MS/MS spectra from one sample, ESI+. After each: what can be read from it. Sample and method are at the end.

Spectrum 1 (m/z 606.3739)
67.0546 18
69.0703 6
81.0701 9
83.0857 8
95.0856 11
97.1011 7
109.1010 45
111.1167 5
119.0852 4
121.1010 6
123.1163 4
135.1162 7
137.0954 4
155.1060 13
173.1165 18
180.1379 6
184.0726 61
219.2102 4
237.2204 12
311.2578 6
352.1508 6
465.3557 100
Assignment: The ion is C30H57NO9P+. Class: Glycerophospholipids. Confidence 0.97. RT 26.4 min.
Peak assignments: 67.0546 = C5H7+; 69.0703 = C5H9+; 81.0701 = C6H9+; 83.0857 = C6H11+; 95.0856 = C7H11+; 97.1011 = C7H13+; 109.1010 = C8H13+; 111.1167 = C8H15+; 121.1010 = C9H13+; 123.1163 = C9H15+; 135.1162 = C10H15+; 155.1060 = C9H15O2+; 173.1165 = C9H17O3+; 180.1379 = C11H18NO+; 184.0726 = C5H15NO4P+; 237.2204 = C16H29O+; 311.2578 = C19H35O3+; 352.1508 = C14H27NO7P+; 465.3557 = C28H49O5+

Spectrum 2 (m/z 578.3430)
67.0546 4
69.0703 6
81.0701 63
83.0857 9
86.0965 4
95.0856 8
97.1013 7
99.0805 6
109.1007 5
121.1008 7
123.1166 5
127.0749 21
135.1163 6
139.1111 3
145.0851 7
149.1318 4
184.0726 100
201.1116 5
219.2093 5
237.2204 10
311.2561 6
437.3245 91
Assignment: The ion is C28H53NO9P+. Confidence 0.94. RT 26.3 min.
Peak assignments: 69.0703 = C5H9+; 81.0701 = C6H9+; 83.0857 = C6H11+; 95.0856 = C7H11+; 97.1013 = C7H13+; 99.0805 = C6H11O+; 109.1007 = C8H13+; 121.1008 = C9H13+; 123.1166 = C9H15+; 127.0749 = C7H11O2+; 135.1163 = C10H15+; 145.0851 = C7H13O3+; 184.0726 = C5H15NO4P+; 201.1116 = C10H17O4+; 219.2093 = C16H27+; 237.2204 = C16H29O+; 437.3245 = C26H45O5+

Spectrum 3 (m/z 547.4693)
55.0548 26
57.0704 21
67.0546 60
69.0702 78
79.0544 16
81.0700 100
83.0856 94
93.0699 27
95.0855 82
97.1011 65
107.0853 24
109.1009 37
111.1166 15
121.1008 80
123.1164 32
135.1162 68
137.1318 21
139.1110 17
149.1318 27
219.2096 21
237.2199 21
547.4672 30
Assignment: The ion is C35H63O4+. Confidence 0.99. RT 26.6 min.
Peak assignments: 55.0548 = C4H7+; 57.0704 = C4H9+; 67.0546 = C5H7+; 69.0702 = C5H9+; 79.0544 = C6H7+; 81.0700 = C6H9+; 83.0856 = C6H11+; 93.0699 = C7H9+; 95.0855 = C7H11+; 97.1011 = C7H13+; 107.0853 = C8H11+; 109.1009 = C8H13+; 111.1166 = C8H15+; 121.1008 = C9H13+; 123.1164 = C9H15+; 135.1162 = C10H15+; 137.1318 = C10H17+; 139.1110 = C9H15O+; 149.1318 = C11H17+; 219.2096 = C16H27+; 237.2199 = C16H29O+; 547.4672 = C35H63O4+ precursor

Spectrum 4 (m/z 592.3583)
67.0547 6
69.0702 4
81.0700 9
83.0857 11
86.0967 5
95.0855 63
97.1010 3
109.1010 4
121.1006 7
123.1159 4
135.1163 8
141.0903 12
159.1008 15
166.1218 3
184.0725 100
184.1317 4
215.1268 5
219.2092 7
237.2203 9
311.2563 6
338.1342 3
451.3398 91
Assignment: The ion is C29H55NO9P+. Class: Glycerophospholipids. Confidence 0.96. RT 26.3 min.
Peak assignments: 67.0547 = C5H7+; 81.0700 = C6H9+; 83.0857 = C6H11+; 86.0967 = C5H12N+; 95.0855 = C7H11+; 121.1006 = C9H13+; 135.1163 = C10H15+; 141.0903 = C8H13O2+; 159.1008 = C8H15O3+; 184.0725 = C5H15NO4P+; 215.1268 = C11H19O4+; 237.2203 = C16H29O+; 311.2563 = C19H35O3+; 451.3398 = C27H47O5+

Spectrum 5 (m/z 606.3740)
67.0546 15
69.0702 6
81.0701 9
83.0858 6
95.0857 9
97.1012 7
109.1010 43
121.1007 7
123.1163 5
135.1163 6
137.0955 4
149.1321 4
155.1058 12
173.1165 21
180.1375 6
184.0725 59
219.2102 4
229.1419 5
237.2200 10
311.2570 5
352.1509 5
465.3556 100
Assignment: The ion is C30H57NO9P+. Class: Glycerophospholipids. Confidence 0.97. RT 26.6 min.
Peak assignments: 67.0546 = C5H7+; 69.0702 = C5H9+; 81.0701 = C6H9+; 83.0858 = C6H11+; 95.0857 = C7H11+; 97.1012 = C7H13+; 109.1010 = C8H13+; 121.1007 = C9H13+; 123.1163 = C9H15+; 135.1163 = C10H15+; 155.1058 = C9H15O2+; 173.1165 = C9H17O3+; 180.1375 = C11H18NO+; 184.0725 = C5H15NO4P+; 237.2200 = C16H29O+; 311.2570 = C19H35O3+; 352.1509 = C14H27NO7P+; 465.3556 = C28H49O5+

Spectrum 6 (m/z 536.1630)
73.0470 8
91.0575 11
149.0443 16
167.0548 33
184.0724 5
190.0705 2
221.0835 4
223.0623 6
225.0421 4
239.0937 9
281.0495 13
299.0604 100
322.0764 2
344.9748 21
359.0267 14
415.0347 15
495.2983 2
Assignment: Unknown. RT 26.5 min.

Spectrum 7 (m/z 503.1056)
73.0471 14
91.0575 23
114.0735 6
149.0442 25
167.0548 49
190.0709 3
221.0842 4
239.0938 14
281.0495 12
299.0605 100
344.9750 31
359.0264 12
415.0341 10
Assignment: Unassigned. RT 26.2 min.

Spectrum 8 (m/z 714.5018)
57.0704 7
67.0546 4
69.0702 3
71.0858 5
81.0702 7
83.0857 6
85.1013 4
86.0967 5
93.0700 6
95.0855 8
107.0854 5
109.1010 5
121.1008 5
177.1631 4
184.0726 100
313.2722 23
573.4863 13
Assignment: The ion is C39H73NO8P+. Class: Glycerophospholipids. Confidence 0.99. RT 26.4 min.
Peak assignments: 57.0704 = C4H9+; 71.0858 = C5H11+; 81.0702 = C6H9+; 83.0857 = C6H11+; 86.0967 = C5H12N+; 93.0700 = C7H9+; 95.0855 = C7H11+; 107.0854 = C8H11+; 109.1010 = C8H13+; 121.1008 = C9H13+; 184.0726 = C5H15NO4P+; 313.2722 = C19H37O3+; 573.4863 = C37H65O4+

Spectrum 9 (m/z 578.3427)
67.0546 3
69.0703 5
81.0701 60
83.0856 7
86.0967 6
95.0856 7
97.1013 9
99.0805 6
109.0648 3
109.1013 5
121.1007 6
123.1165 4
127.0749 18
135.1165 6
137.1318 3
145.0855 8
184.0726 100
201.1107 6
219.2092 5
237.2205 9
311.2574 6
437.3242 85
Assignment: The ion is C28H53NO9P+. Class: Glycerophospholipids. Confidence 0.94. RT 26.6 min.
Peak assignments: 69.0703 = C5H9+; 81.0701 = C6H9+; 83.0856 = C6H11+; 86.0967 = C5H12N+; 95.0856 = C7H11+; 97.1013 = C7H13+; 99.0805 = C6H11O+; 109.1013 = C8H13+; 121.1007 = C9H13+; 127.0749 = C7H11O2+; 135.1165 = C10H15+; 145.0855 = C7H13O3+; 184.0726 = C5H15NO4P+; 237.2205 = C16H29O+; 311.2574 = C19H35O3+; 437.3242 = C26H45O5+

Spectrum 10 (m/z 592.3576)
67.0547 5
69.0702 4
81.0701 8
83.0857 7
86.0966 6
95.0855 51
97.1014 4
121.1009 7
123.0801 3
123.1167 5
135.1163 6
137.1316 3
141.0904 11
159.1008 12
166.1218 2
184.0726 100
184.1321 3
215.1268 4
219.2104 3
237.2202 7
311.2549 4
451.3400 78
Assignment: The ion is C29H55NO9P+. Confidence 0.96. RT 26.6 min.
Peak assignments: 67.0547 = C5H7+; 81.0701 = C6H9+; 83.0857 = C6H11+; 86.0966 = C5H12N+; 95.0855 = C7H11+; 121.1009 = C9H13+; 123.1167 = C9H15+; 135.1163 = C10H15+; 141.0904 = C8H13O2+; 159.1008 = C8H15O3+; 184.0726 = C5H15NO4P+; 215.1268 = C11H19O4+; 237.2202 = C16H29O+; 451.3400 = C27H47O5+

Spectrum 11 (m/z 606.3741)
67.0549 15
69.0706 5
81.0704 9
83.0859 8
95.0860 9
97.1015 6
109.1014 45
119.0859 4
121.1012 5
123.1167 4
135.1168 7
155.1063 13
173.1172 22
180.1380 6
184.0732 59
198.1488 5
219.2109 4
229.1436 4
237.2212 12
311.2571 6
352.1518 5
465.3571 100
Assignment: The ion is C30H57NO9P+. Class: Glycerophospholipids. Confidence 0.97. RT 26.2 min.
Peak assignments: 67.0549 = C5H7+; 69.0706 = C5H9+; 81.0704 = C6H9+; 83.0859 = C6H11+; 95.0860 = C7H11+; 97.1015 = C7H13+; 109.1014 = C8H13+; 119.0859 = C9H11+; 121.1012 = C9H13+; 123.1167 = C9H15+; 135.1168 = C10H15+; 155.1063 = C9H15O2+; 173.1172 = C9H17O3+; 180.1380 = C11H18NO+; 184.0732 = C5H15NO4P+; 198.1488 = C11H20NO2+; 229.1436 = C12H21O4+; 237.2212 = C16H29O+; 311.2571 = C19H35O3+; 352.1518 = C14H27NO7P+; 465.3571 = C28H49O5+

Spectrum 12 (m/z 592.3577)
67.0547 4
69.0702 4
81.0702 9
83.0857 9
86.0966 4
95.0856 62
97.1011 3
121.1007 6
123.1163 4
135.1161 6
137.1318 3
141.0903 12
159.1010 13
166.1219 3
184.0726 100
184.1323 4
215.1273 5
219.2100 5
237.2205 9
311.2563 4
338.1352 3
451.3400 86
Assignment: The ion is C29H55NO9P+. Class: Glycerophospholipids. Confidence 0.96. RT 26.4 min.
Peak assignments: 69.0702 = C5H9+; 81.0702 = C6H9+; 83.0857 = C6H11+; 95.0856 = C7H11+; 121.1007 = C9H13+; 123.1163 = C9H15+; 135.1161 = C10H15+; 141.0903 = C8H13O2+; 159.1010 = C8H15O3+; 184.0726 = C5H15NO4P+; 184.1323 = C10H18NO2+; 215.1273 = C11H19O4+; 219.2100 = C16H27+; 237.2205 = C16H29O+; 311.2563 = C19H35O3+; 451.3400 = C27H47O5+

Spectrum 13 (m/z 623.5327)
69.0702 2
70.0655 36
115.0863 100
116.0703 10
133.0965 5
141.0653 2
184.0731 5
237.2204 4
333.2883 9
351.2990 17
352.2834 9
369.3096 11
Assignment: Ion C37H71N2O5+, likely [M+H]+ of C37H70N2O5; structure open. Class: Carboxylic acids and derivatives. Confidence 0.97. RT 26.3 min.
Possible structures for C37H70N2O5 [M+H]+ (probability): CCCCCCC=CCCCCCCCC(=O)OC(CCCCCCCCCCCCC)CC(=O)NC(CCCN)C(=O)O (in silico), p=0.12; CCCCCCC=CCCCCCCCC(=O)OC(CCCCCCCC)CCCCCCC(=O)NC(CCCN)C(=O)O, p=0.10; CCCCCCC=CCCCCCCCC(=O)OC(CCCCCCC)CCCCCCCC(=O)NC(CCCN)C(=O)O (in silico), p=0.03; something else, p=0.75
Peak assignments: 70.0655 = C4H8N+; 115.0863 = C5H11N2O+; 116.0703 = C5H10NO2+; 133.0965 = C5H13N2O2+; 237.2204 = C16H29O+; 333.2883 = C21H37N2O+; 351.2990 = C21H39N2O2+; 352.2834 = C21H38NO3+; 369.3096 = C21H41N2O3+

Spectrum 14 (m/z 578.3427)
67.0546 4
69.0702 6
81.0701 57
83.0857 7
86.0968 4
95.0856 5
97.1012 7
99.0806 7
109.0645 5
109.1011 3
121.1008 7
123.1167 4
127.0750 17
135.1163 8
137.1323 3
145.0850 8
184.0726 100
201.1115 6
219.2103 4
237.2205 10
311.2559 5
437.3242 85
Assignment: The ion is C28H53NO9P+. Class: Glycerophospholipids. Confidence 0.94. RT 26.5 min.
Peak assignments: 67.0546 = C5H7+; 69.0702 = C5H9+; 81.0701 = C6H9+; 83.0857 = C6H11+; 95.0856 = C7H11+; 97.1012 = C7H13+; 99.0806 = C6H11O+; 109.0645 = C7H9O+; 121.1008 = C9H13+; 123.1167 = C9H15+; 127.0750 = C7H11O2+; 135.1163 = C10H15+; 145.0850 = C7H13O3+; 184.0726 = C5H15NO4P+; 201.1115 = C10H17O4+; 219.2103 = C16H27+; 237.2205 = C16H29O+; 437.3242 = C26H45O5+

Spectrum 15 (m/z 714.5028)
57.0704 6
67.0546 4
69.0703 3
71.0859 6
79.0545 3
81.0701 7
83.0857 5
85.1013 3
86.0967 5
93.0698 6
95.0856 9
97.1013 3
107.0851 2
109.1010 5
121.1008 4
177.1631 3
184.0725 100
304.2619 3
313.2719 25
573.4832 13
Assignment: The ion is C39H73NO8P+. Class: Glycerophospholipids. Confidence 0.99. RT 26.2 min.
Peak assignments: 57.0704 = C4H9+; 71.0859 = C5H11+; 81.0701 = C6H9+; 83.0857 = C6H11+; 86.0967 = C5H12N+; 93.0698 = C7H9+; 95.0856 = C7H11+; 109.1010 = C8H13+; 121.1008 = C9H13+; 184.0725 = C5H15NO4P+; 313.2719 = C19H37O3+

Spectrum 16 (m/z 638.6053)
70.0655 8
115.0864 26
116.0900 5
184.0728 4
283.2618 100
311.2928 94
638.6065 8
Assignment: Best ion formula, uncertain: C40H80NO4+. Confidence 0.58. RT 26.3 min.
Peak assignments: 283.2618 = C18H35O2+; 311.2928 = C20H39O2+; 638.6065 = C40H80NO4+ precursor

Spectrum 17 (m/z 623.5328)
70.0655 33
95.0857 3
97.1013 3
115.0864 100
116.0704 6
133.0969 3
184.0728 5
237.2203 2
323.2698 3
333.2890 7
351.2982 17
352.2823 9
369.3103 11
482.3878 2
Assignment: Ion C37H71N2O5+, likely [M+H]+ of C37H70N2O5; structure open. Confidence 0.96. RT 26.5 min.
Possible structures for C37H70N2O5 [M+H]+ (probability): CCCCCCC=CCCCCCCCC(=O)OC(CCCCCCCCCCCCC)CC(=O)NC(CCCN)C(=O)O (in silico), p=0.12; CCCCCCC=CCCCCCCCC(=O)OC(CCCCCCCC)CCCCCCC(=O)NC(CCCN)C(=O)O, p=0.10; CCCCCCC=CCCCCCCCC(=O)OC(CCCCCCC)CCCCCCCC(=O)NC(CCCN)C(=O)O (in silico), p=0.03; something else, p=0.75
Peak assignments: 70.0655 = C4H8N+; 115.0864 = C5H11N2O+; 116.0704 = C5H10NO2+; 333.2890 = C21H37N2O+; 369.3103 = C21H41N2O3+

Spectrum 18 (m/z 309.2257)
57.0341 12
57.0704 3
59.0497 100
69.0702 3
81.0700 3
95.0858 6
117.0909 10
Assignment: Ion C15H33O6+, likely [M+H]+ of C15H32O6; structure open. Class: Organooxygen compounds. Confidence 0.98. RT 26.6 min.
Possible structures for C15H32O6 [M+H]+ (probability): PPG (5), CC(O)COC(C)COC(C)COC(C)COC(C)CO, p=0.28; CC(O)COCC(C)OC(C)COCC(C)OC(C)CO, p=0.08; CC(O)COC(C)COCC(C)OCC(C)OCC(C)O, p=0.04; OCCCOCCCOCCCOCCCOCCCO, p=0.03; something else, p=0.57
Peak assignments: 57.0341 = C3H5O+; 59.0497 = C3H7O+; 95.0858 = C7H11+; 117.0909 = C6H13O2+

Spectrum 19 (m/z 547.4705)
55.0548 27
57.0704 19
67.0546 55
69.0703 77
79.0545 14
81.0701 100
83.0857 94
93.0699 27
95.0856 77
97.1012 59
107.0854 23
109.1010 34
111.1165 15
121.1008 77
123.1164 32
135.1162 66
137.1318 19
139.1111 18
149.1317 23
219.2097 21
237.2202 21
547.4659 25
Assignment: Ion C35H63O4+, likely [M+H-H2O]+ of C35H64O5; structure open. Class: Glycerolipids. Confidence 0.95. RT 26.3 min.
Peak assignments: 55.0548 = C4H7+; 57.0704 = C4H9+; 67.0546 = C5H7+; 69.0703 = C5H9+; 79.0545 = C6H7+; 81.0701 = C6H9+; 83.0857 = C6H11+; 93.0699 = C7H9+; 95.0856 = C7H11+; 97.1012 = C7H13+; 107.0854 = C8H11+; 109.1010 = C8H13+; 111.1165 = C8H15+; 121.1008 = C9H13+; 123.1164 = C9H15+; 135.1162 = C10H15+; 137.1318 = C10H17+; 139.1111 = C9H15O+; 149.1317 = C11H17+; 219.2097 = C16H27+; 237.2202 = C16H29O+; 547.4659 = C35H63O4+ precursor

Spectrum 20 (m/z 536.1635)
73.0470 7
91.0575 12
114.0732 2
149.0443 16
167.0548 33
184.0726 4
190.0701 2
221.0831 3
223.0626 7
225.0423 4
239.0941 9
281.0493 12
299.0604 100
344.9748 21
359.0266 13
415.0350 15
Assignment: Unknown. RT 26.4 min.

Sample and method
Sample origin: Pseudovibrio ascidiaceicola
Acquired on: Q Exactive Plus
Preparation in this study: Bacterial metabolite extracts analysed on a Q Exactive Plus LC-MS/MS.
Material: bacterial metabolite extract
Setting: Wadden Sea isolate
Data set: microbeMASST submission MPI Bremen
